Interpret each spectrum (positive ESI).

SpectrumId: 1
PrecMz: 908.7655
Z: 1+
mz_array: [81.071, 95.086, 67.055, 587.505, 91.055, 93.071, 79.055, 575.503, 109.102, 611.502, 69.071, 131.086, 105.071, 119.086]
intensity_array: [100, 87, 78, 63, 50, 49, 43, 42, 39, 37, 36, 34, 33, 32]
label: ["C6H9+", "C7H11+", "C5H7+", "C38H67O4+", "C7H7+", "C7H9+", "C6H7+", "C37H67O4+", "C8H13+", "C40H67O4+", "C5H9+", "C10H11+", "C8H9+", "C9H11+"]
Interpretation: Level 3: TG 55:7 | C58H98O6 | [M+NH4]+. Sum composition; the individual chains are not resolved. RT 16.0 min.

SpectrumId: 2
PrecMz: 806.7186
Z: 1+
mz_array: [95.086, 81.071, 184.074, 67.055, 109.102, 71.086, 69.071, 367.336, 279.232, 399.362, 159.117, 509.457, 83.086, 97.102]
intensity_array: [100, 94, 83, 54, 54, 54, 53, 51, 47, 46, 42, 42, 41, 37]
label: ["C7H11+", "C6H9+", null, "C5H7+", "C8H13+", "C5H11+", "C5H9+", "C27H43+", "C18H31O2+", "C28H47O+", "C12H15+", "C32H61O4+", "C6H11+", "C7H13+"]
Interpretation: The ion is best explained as C50H96NO6+. RT 16.0 min.

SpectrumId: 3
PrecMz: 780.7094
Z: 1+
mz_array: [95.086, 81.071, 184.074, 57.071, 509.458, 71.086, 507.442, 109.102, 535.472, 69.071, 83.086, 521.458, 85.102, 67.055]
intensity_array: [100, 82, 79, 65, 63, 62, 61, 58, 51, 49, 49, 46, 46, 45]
label: ["C7H11+", "C6H9+", null, "C4H9+", "C32H61O4+", "C5H11+", "C32H59O4+", "C8H13+", "C34H63O4+", "C5H9+", "C6H11+", "C33H61O4+", "C6H13+", "C5H7+"]
Interpretation: Precursor ion composition C48H94NO6+; no structure assigned. RT 16.0 min.

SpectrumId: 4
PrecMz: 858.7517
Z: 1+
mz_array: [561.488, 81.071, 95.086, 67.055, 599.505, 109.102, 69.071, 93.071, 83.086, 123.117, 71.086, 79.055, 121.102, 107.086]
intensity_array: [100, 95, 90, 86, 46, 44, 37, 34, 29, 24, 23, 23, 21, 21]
label: ["C36H65O4+", "C6H9+", "C7H11+", "C5H7+", "C39H67O4+", "C8H13+", "C5H9+", "C7H9+", "C6H11+", "C9H15+", "C5H11+", "C6H7+", "C9H13+", "C8H11+"]
Interpretation: Lipid: TG 51:4 (C54H96O6, [M+NH4]+). RT 16.1 min.

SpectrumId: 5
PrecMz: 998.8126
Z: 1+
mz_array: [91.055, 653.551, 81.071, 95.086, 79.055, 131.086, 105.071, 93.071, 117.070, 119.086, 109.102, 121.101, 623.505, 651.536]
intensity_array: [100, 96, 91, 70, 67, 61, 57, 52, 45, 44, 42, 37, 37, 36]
label: ["C7H7+", "C43H73O4+", "C6H9+", "C7H11+", "C6H7+", "C10H11+", "C8H9+", "C7H9+", "C9H9+", "C9H11+", "C8H13+", "C9H13+", "C41H67O4+", "C43H71O4+"]
Interpretation: Ion formula C65H108NO6+; adduct and structure open. Class: Glycerolipids. Estimated probability 0.99. RT 16.1 min.

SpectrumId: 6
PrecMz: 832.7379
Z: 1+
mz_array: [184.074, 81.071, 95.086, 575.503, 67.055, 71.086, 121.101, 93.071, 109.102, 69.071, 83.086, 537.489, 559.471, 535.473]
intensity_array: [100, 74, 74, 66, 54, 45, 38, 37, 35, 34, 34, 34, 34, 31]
label: [null, "C6H9+", "C7H11+", "C37H67O4+", "C5H7+", "C5H11+", "C9H13+", "C7H9+", "C8H13+", "C5H9+", "C6H11+", "C34H65O4+", "C36H63O4+", "C34H63O4+"]
Interpretation: The ion is best explained as C52H98NO6+. RT 16.2 min.

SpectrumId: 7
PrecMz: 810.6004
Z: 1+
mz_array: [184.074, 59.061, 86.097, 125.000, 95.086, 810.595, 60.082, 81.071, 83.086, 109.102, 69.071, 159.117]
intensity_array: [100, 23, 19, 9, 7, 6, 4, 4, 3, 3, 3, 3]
label: [null, null, "C5H12N+", "C2H6O4P+", "C7H11+", "C46H85NO8P+ precursor", "C3H10N+", null, null, null, null, null]
Interpretation: Fragments are those of a phosphatidylcholine. Mass fits PC 38:4, C46H84NO8P, as [M+H]+. RT 16.2 min.

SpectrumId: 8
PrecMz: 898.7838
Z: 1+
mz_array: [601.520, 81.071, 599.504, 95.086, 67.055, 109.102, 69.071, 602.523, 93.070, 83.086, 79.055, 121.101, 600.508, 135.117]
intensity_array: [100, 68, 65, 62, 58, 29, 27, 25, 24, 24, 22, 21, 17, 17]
label: ["C39H69O4+", "C6H9+", "C39H67O4+", "C7H11+", "C5H7+", "C8H13+", "C5H9+", null, "C7H9+", "C6H11+", "C6H7+", "C9H13+", null, "C10H15+"]
Interpretation: Level 3: TG 54:5 | C57H100O6 | [M+NH4]+. RT 16.2 min.

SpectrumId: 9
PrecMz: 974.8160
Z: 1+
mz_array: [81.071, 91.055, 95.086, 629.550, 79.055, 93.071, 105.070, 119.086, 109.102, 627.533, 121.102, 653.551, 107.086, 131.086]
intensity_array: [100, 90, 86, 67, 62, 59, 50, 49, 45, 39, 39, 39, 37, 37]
label: ["C6H9+", "C7H7+", "C7H11+", "C41H73O4+", "C6H7+", "C7H9+", "C8H9+", "C9H11+", "C8H13+", "C41H71O4+", "C9H13+", "C43H73O4+", "C8H11+", "C10H11+"]
Interpretation: Ion formula C63H108NO6+; adduct and structure open. Class: Glycerolipids. Estimated probability 1.00. RT 16.2 min.

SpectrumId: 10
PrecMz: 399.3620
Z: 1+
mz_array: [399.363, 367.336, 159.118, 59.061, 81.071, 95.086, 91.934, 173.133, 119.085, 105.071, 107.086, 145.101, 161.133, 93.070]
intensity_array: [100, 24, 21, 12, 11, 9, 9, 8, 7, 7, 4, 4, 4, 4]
label: ["C28H47O+ precursor", "C27H43+", "C12H15+", null, "C6H9+", "C7H11+", null, "C13H17+", "C9H11+", "C8H9+", "C8H11+", "C11H13+", "C12H17+", "C7H9+"]
Interpretation: Ion formula C28H47O+; adduct and structure open. Class: Steroids and steroid derivatives. Estimated probability 0.99. RT 16.3 min.
Ranked candidates for C28H46O [M+H]+: 0.25 COC1CCC2(C)C(=CC=C3C2CCC2(C)C3CCC2C(C)CCCC(C)C)C1; 0.06 C=C1CCC(OC)CC1=CC=C1CCCC2(C)C1CCC2C(C)CCCC(C)C; 0.04 COC1CC2C3CCC(C(C)CC=CC(C)C)C3(C)CCC2C2(C)CCC3CC312; 0.65 something else

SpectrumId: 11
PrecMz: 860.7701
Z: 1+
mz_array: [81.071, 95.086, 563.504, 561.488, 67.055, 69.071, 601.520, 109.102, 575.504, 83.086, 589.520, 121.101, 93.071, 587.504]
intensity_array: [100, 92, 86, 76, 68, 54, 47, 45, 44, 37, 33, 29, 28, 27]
label: ["C6H9+", "C7H11+", "C36H67O4+", "C36H65O4+", "C5H7+", "C5H9+", "C39H69O4+", "C8H13+", "C37H67O4+", "C6H11+", "C38H69O4+", "C9H13+", "C7H9+", "C38H67O4+"]
Interpretation: triacylglycerol; TG 51:3; C54H98O6; [M+NH4]+. RT 16.3 min.

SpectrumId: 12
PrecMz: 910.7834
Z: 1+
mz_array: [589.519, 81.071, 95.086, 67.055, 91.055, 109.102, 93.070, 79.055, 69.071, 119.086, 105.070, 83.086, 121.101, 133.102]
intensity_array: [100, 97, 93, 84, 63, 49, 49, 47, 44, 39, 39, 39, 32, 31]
label: ["C38H69O4+", "C6H9+", "C7H11+", "C5H7+", "C7H7+", "C8H13+", "C7H9+", "C6H7+", "C5H9+", "C9H11+", "C8H9+", "C6H11+", "C9H13+", "C10H13+"]
Interpretation: Level 3: TG 55:6 | C58H100O6 | [M+NH4]+. RT 16.3 min.

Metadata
Organism or sample type: Homo sapiens
Mass spectrometer: Q-Exactive
Preparation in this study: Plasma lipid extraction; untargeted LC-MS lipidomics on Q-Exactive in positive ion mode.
Clinical group: early-stage lung cancer
Method: positive mode LC-MS, Q-Exactive
Material: plasma
Title: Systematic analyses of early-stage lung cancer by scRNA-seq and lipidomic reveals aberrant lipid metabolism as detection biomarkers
